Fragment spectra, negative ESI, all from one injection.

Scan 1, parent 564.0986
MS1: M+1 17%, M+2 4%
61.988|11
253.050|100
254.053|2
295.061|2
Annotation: Formula only (level 4): ion C24H22NO15-; adduct uncertain. It comes off at 3.7 min. Energy setting: 30.
Peak formulas, by exact mass: 253.050 C15H9O4-

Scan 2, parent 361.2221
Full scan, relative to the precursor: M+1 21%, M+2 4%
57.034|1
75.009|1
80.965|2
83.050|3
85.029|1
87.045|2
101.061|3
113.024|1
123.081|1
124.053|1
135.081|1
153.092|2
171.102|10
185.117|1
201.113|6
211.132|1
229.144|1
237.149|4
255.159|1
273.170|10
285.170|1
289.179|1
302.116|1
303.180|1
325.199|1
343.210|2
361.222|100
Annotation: Likely formula C18H34O7 ([M-H]-, ion C18H33O7-). Estimated probability 0.99. It comes off at 3.7 min. Energy setting: 30.
Peak formulas, by exact mass: 361.222 precursor; 303.180 C15H27O6- (loss of C3H6O); 285.170 C15H25O5- (loss of C3H8O2); 273.170 C14H25O5- (loss of C4H8O2); 255.159 C14H23O4-; 229.144 C12H21O4-; 201.113 C10H17O4-; 185.117 C10H17O3-; 171.102 C9H15O3-; 153.092 C9H13O2-; 135.081 C9H11O-; 123.081 C8H11O-; 113.024 C5H5O3-; 101.061 C5H9O2-; 87.045 C4H7O2-; 85.029 C4H5O2-; 83.050 C5H7O-; 75.009 C2H3O3-; 57.034 C3H5O-

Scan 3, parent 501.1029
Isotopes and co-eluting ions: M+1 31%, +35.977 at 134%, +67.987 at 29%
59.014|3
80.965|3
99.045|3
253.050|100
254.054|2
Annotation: Likely formula C24H22O12 ([M-H]-, ion C24H21O12-). Estimated probability 0.97. It comes off at 3.7 min. Energy setting: 30.
Peak formulas, by exact mass: 253.050 C15H9O4-
Possible structures for C24H22O12 [M-H]- (probability): O=C(O)CC(=O)OCC1OC(Oc2cc(O)c3c(=O)c(-c4ccccc4)coc3c2)C(O)C(O)C1O (0.06); Malonyldaidzin, O=C(O)CC(=O)OCC1OC(Oc2ccc3c(=O)c(-c4ccc(O)cc4)coc3c2)C(O)C(O)C1O (0.05); O=C(O)CC(=O)OCC1OC(Oc2cccc3c(=O)c(-c4ccc(O)cc4)coc23)C(O)C(O)C1O (0.04); not listed (0.85)

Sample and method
Species: Mus musculus
MS platform: Thermo Orbitrap Exploris 120
Preparation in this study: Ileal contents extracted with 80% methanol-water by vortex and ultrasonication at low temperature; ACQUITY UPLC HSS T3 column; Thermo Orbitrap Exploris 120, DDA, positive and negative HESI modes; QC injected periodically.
Extract: 80% methanol-water
Material: ileal contents
Treatment: sodium fluoride (gavage)
Time: 8 weeks
Dose: 24 mg/kg
Strain: C57BL/6J
Dataset: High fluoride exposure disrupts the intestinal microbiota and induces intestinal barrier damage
